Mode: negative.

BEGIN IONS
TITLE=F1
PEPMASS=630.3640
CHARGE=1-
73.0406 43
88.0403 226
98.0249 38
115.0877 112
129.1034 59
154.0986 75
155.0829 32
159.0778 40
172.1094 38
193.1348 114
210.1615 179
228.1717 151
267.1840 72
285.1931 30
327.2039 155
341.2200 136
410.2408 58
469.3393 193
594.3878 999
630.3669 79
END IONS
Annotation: Likely formula C30H53N5O7 ([M+Cl]-, ion C30H53ClN5O7-). Likely class: Peptidomimetics. (p = 0.97).
Annotated peaks: m/z 630.3669 C30H53ClN5O7- precursor; m/z 594.3878 C30H52N5O7- loss of HCl; m/z 469.3393 C24H45N4O5- loss of C6H8ClNO2; m/z 410.2408 C19H32N5O5-; m/z 341.2200 C16H29N4O4-; m/z 327.2039 C15H27N4O4-; m/z 267.1840 C12H28ClN2O2-; m/z 228.1717 C11H22N3O2-; m/z 210.1615 C11H20N3O-; m/z 193.1348 C11H17N2O-; m/z 159.0778 C6H11N2O3-; m/z 154.0986 C7H12N3O-; m/z 129.1034 C6H13N2O-; m/z 115.0877 C5H11N2O-; m/z 88.0403 C3H6NO2-; m/z 73.0406 C2H5N2O-
Ranked candidates for C30H53N5O7 [M+Cl]-: emericellamide D, CCCCCCC(C)C1CC(=O)NCC(=O)NC(C(C)C)C(=O)NC(CC(C)C)C(=O)NC(C)C(=O)NC(C)C(=O)O1 (0.14); emericellamide C, CCCCCCCC1OC(=O)C(C)NC(=O)C(C)NC(=O)C(CC(C)C)NC(=O)C(C(C)C)NC(=O)CNC(=O)C1C (0.11); CCCCCCCCC1CC(=O)NCC(=O)NC(C(C)C)C(=O)NC(CC(C)C)C(=O)NC(C)C(=O)NC(C)C(=O)O1 (in silico) (0.09); CCCCCCC(C)C1OC(=O)CNC(=O)C(C)NC(=O)C(CC(C)C)NC(=O)C(C(C)C)NC(=O)CNC(=O)C1C (0.04); other (0.62)

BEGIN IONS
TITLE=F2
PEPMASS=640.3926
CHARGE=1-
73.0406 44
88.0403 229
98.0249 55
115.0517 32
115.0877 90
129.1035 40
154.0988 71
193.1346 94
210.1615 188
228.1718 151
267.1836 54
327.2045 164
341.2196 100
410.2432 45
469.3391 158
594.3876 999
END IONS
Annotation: Ion formula C31H54N5O9-; adduct and structure open. Likely class: Peptidomimetics. (p = 1.00).
Annotated peaks: m/z 594.3876 C30H52N5O7- loss of CH2O2; m/z 341.2196 C16H29N4O4-; m/z 327.2045 C15H27N4O4-; m/z 267.1836 C13H23N4O2-; m/z 228.1718 C11H22N3O2-; m/z 210.1615 C11H20N3O-; m/z 193.1346 C11H17N2O-; m/z 154.0988 C7H12N3O-; m/z 129.1035 C6H13N2O-; m/z 115.0877 C5H11N2O-; m/z 98.0249 C4H4NO2-; m/z 88.0403 C3H6NO2-; m/z 73.0406 C2H5N2O-

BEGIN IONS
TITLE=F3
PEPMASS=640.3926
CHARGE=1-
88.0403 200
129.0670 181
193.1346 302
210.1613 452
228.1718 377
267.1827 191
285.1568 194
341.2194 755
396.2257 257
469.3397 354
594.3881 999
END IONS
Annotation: Ion formula C31H54N5O9-; adduct and structure open. Likely class: Peptidomimetics. (p = 1.00).
Annotated peaks: m/z 594.3881 C30H52N5O7- loss of CH2O2; m/z 396.2257 C18H30N5O5-; m/z 341.2194 C16H29N4O4-; m/z 285.1568 C12H21N4O4-; m/z 267.1827 C13H23N4O2-; m/z 228.1718 C11H22N3O2-; m/z 210.1613 C11H20N3O-; m/z 193.1346 C11H17N2O-; m/z 129.0670 C5H9N2O2-; m/z 88.0403 C3H6NO2-

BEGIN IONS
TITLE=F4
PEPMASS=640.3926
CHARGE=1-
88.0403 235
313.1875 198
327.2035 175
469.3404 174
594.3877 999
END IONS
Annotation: Ion formula C31H54N5O9-; adduct and structure open. Likely class: Peptidomimetics. (p = 0.99).
Annotated peaks: m/z 594.3877 C30H52N5O7- loss of CH2O2; m/z 469.3404 C24H45N4O5- loss of C7H9NO4; m/z 88.0403 C3H6NO2-

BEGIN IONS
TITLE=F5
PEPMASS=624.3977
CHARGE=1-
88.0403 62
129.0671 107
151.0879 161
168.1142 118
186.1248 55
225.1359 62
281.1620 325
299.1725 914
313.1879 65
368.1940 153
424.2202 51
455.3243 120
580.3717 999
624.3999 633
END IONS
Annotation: Likely formula C31H55N5O8 ([M-H]-, ion C31H54N5O8-). (p = 0.98).
Annotated peaks: m/z 624.3999 C31H54N5O8- precursor; m/z 580.3717 C29H50N5O7- loss of C2H4O; m/z 455.3243 C23H43N4O5- loss of C8H11NO3; m/z 424.2202 C19H30N5O6-; m/z 368.1940 C16H26N5O5-; m/z 313.1879 C14H25N4O4-; m/z 299.1725 C13H23N4O4-; m/z 281.1620 C13H21N4O3-; m/z 225.1359 C10H17N4O2-; m/z 186.1248 C8H16N3O2-; m/z 168.1142 C8H14N3O-; m/z 151.0879 C8H11N2O-; m/z 129.0671 C5H9N2O2-; m/z 88.0403 C3H6NO2-

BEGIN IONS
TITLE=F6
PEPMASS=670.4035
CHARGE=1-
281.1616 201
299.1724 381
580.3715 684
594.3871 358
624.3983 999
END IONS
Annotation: Ion formula C32H56N5O10-; adduct and structure open. (p = 0.99).
Annotated peaks: m/z 624.3983 C31H54N5O8- loss of CH2O2; m/z 594.3871 C30H52N5O7- loss of C2H4O3; m/z 580.3715 C29H50N5O7- loss of C3H6O3; m/z 299.1724 C13H23N4O4-

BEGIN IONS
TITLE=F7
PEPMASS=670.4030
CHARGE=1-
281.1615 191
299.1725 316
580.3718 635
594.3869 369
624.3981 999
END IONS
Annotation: Ion formula C32H56N5O10-; adduct and structure open. (p = 0.99).
Annotated peaks: m/z 624.3981 C31H54N5O8- loss of CH2O2; m/z 594.3869 C30H52N5O7- loss of C2H4O3; m/z 580.3718 C29H50N5O7- loss of C3H6O3; m/z 299.1725 C13H23N4O4-

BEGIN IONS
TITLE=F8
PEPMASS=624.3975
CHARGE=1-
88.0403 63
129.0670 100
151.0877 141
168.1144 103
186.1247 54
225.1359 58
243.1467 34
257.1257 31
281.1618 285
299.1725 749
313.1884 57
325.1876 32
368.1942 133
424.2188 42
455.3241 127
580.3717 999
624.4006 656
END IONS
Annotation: Likely formula C31H55N5O8 ([M-H]-, ion C31H54N5O8-). (p = 0.98).
Annotated peaks: m/z 624.4006 C31H54N5O8- precursor; m/z 580.3717 C29H50N5O7- loss of C2H4O; m/z 455.3241 C23H43N4O5- loss of C8H11NO3; m/z 368.1942 C16H26N5O5-; m/z 313.1884 C14H25N4O4-; m/z 299.1725 C13H23N4O4-; m/z 281.1618 C13H21N4O3-; m/z 225.1359 C10H17N4O2-; m/z 186.1247 C8H16N3O2-; m/z 168.1144 C8H14N3O-; m/z 151.0877 C8H11N2O-; m/z 129.0670 C5H9N2O2-; m/z 88.0403 C3H6NO2-

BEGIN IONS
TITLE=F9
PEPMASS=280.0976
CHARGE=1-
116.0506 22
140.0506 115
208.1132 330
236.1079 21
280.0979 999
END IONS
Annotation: Likely formula C17H15NO3 ([M-H]-, ion C17H14NO3-). (p = 0.99).
Annotated peaks: m/z 280.0979 C17H14NO3- precursor; m/z 236.1079 C16H14NO- loss of CO2; m/z 208.1132 C15H14N- loss of C2O3; m/z 140.0506 C10H6N- loss of C7H8O3; m/z 116.0506 C8H6N- loss of C9H8O3
Ranked candidates for C17H15NO3 [M-H]-: CC(C)=C1C(=O)OC(=O)C1=Cc1cn(C)c2ccccc12 (0.09); CC(C)=C1C(=O)OC(=O)C1=C(C)c1c[nH]c2ccccc12 (in silico) (0.07); 3-(1,2-dimethylindol-3-yl)-4-prop-1-enylfuran-2,5-dione, CC=CC1=C(c2c(C)n(C)c3ccccc23)C(=O)OC1=O (0.03); other (0.81)

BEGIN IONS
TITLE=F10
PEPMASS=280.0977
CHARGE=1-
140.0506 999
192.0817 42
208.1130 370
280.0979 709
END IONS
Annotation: Likely formula C17H15NO3 ([M-H]-, ion C17H14NO3-). (p = 0.96).
Annotated peaks: m/z 280.0979 C17H14NO3- precursor; m/z 208.1130 C15H14N- loss of C2O3; m/z 192.0817 C14H10N- loss of C3H4O3; m/z 140.0506 C10H6N- loss of C7H8O3
Ranked candidates for C17H15NO3 [M-H]-: CC(C)=C1C(=O)OC(=O)C1=Cc1cn(C)c2ccccc12 (0.08); 3-(1,2-dimethylindol-3-yl)-4-prop-1-enylfuran-2,5-dione, CC=CC1=C(c2c(C)n(C)c3ccccc23)C(=O)OC1=O (0.05); other (0.87)

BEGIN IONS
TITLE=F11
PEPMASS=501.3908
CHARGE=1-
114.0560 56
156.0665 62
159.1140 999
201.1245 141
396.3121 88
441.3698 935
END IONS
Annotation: The ion is best explained as C27H53N2O6-.
Annotated peaks: m/z 441.3698 C25H49N2O4- loss of C2H4O2; m/z 396.3121 C23H42NO4- loss of C4H11NO2; m/z 201.1245 C9H17N2O3-; m/z 159.1140 C7H15N2O2-; m/z 156.0665 C7H10NO3-; m/z 114.0560 C5H8NO2-

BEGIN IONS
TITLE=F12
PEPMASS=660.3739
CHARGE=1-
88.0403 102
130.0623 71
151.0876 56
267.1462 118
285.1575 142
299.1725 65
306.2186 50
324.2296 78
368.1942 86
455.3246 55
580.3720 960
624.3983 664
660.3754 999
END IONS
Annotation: Likely formula C31H55N5O8 ([M+Cl]-, ion C31H55ClN5O8-). Likely class: Peptidomimetics. (p = 0.99).
Annotated peaks: m/z 660.3754 C31H55ClN5O8- precursor; m/z 624.3983 C31H54N5O8- loss of HCl; m/z 368.1942 C16H26N5O5-; m/z 324.2296 C17H30N3O3-; m/z 306.2186 C17H28N3O2-; m/z 299.1725 C13H23N4O4-; m/z 285.1575 C12H21N4O4-; m/z 267.1462 C12H19N4O3-; m/z 151.0876 C8H11N2O-; m/z 130.0623 C4H8N3O2-; m/z 88.0403 C3H6NO2-

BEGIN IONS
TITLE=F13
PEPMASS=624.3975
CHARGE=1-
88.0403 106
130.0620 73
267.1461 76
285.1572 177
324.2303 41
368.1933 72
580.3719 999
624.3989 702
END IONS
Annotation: Likely formula C31H55N5O8 ([M-H]-, ion C31H54N5O8-). Likely class: Peptidomimetics. (p = 0.99).
Annotated peaks: m/z 624.3989 C31H54N5O8- precursor; m/z 580.3719 C29H50N5O7- loss of C2H4O; m/z 368.1933 C16H26N5O5-; m/z 324.2303 C17H30N3O3-; m/z 285.1572 C12H21N4O4-; m/z 267.1461 C12H19N4O3-; m/z 130.0620 C4H8N3O2-; m/z 88.0403 C3H6NO2-

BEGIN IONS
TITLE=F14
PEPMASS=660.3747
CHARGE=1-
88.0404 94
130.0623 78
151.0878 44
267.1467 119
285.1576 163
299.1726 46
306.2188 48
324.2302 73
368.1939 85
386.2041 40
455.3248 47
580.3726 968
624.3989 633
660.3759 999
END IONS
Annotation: Likely formula C31H55N5O8 ([M+Cl]-, ion C31H55ClN5O8-). Likely class: Peptidomimetics. (p = 0.98).
Annotated peaks: m/z 660.3759 C31H55ClN5O8- precursor; m/z 624.3989 C31H54N5O8- loss of HCl; m/z 386.2041 C16H28N5O6-; m/z 368.1939 C16H26N5O5-; m/z 324.2302 C17H30N3O3-; m/z 306.2188 C17H28N3O2-; m/z 299.1726 C13H23N4O4-; m/z 285.1576 C12H21N4O4-; m/z 267.1467 C12H19N4O3-; m/z 151.0878 C8H11N2O-; m/z 130.0623 C4H8N3O2-; m/z 88.0404 C3H6NO2-

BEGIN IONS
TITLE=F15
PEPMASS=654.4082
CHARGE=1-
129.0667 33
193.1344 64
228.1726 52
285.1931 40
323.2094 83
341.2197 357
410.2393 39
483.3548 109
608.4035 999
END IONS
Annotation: Ion formula C32H56N5O9-; adduct and structure open. Likely class: Peptidomimetics. (p = 1.00).
Annotated peaks: m/z 608.4035 C31H54N5O7- loss of CH2O2; m/z 341.2197 C16H29N4O4-; m/z 323.2094 C16H27N4O3-; m/z 228.1726 C11H22N3O2-; m/z 193.1344 C11H17N2O-

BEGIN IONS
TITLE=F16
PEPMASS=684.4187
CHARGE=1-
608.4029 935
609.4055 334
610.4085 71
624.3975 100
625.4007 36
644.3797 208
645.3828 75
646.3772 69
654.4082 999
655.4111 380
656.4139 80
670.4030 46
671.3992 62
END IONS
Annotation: Ion formula C33H58N5O10-; adduct and structure open. Another ion of the same compound would help confirm this. (p = 0.98).
Annotated peaks: m/z 670.4030 C32H56N5O10- loss of CH2; m/z 654.4082 C32H56N5O9- loss of CH2O; m/z 624.3975 C31H54N5O8- loss of C2H4O2; m/z 608.4029 C31H54N5O7- loss of C2H4O3

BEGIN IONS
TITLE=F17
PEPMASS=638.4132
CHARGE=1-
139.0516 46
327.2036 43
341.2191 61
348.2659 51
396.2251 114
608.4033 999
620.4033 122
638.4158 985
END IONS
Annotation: Ion formula C32H56N5O8-; adduct and structure open. (p = 0.99).
Annotated peaks: m/z 638.4158 C32H56N5O8- precursor; m/z 620.4033 C32H54N5O7- loss of H2O; m/z 608.4033 C31H54N5O7- loss of CH2O; m/z 396.2251 C18H30N5O5-; m/z 348.2659 C20H34N3O2-; m/z 327.2036 C15H27N4O4-; m/z 139.0516 C6H7N2O2-

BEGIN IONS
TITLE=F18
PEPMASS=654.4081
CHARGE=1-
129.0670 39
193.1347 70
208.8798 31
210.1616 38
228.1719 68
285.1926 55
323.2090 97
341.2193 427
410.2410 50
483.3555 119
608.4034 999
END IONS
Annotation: Ion formula C32H56N5O9-; adduct and structure open. Likely class: Peptidomimetics. (p = 1.00).
Annotated peaks: m/z 608.4034 C31H54N5O7- loss of CH2O2; m/z 483.3555 C25H47N4O5- loss of C7H9NO4; m/z 410.2410 C19H32N5O5-; m/z 341.2193 C16H29N4O4-; m/z 323.2090 C16H27N4O3-; m/z 285.1926 C13H25N4O3-; m/z 228.1719 C11H22N3O2-; m/z 193.1347 C11H17N2O-
